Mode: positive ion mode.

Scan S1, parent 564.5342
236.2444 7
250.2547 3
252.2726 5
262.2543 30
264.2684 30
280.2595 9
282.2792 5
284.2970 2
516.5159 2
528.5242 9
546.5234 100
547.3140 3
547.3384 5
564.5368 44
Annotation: Level 3: Cer 36:2;O2 | C36H69NO3 | [M+H]+. Retention 418 s.

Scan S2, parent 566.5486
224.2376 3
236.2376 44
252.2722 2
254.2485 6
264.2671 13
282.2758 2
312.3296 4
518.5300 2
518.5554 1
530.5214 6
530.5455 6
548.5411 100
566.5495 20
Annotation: Composition C36H72NO3+; not identified further. Class: Sphingolipids. Retention 445 s.

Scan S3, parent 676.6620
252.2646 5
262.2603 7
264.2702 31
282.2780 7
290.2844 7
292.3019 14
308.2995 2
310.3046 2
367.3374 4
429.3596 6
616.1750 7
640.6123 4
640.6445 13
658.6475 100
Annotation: [M+H]+ of Cer 44:2;O2, C44H85NO3 (rule-based lipid annotation). Retention 532 s.

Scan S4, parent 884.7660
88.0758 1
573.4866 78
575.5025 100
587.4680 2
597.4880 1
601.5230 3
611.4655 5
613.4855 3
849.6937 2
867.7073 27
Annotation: Likely formula C56H98O6 ([M+NH4]+, ion C56H102NO6+). Class: Glycerolipids. Retention 569 s.

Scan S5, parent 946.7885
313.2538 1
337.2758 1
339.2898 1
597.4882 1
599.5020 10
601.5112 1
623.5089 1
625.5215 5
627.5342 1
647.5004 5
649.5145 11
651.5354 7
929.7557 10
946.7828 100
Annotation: Level 3: TG 58:9 | C61H100O6 | [M+NH4]+. Retention 599 s.

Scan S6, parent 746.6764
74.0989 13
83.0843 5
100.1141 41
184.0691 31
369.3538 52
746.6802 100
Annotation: The ion is best explained as C51H88NO2+. Retention 629 s.

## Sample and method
Organism: Homo sapiens
Treatment: rest
Method: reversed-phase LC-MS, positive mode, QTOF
Material: plasma
Clinical group: scleroderma with PAH
Project: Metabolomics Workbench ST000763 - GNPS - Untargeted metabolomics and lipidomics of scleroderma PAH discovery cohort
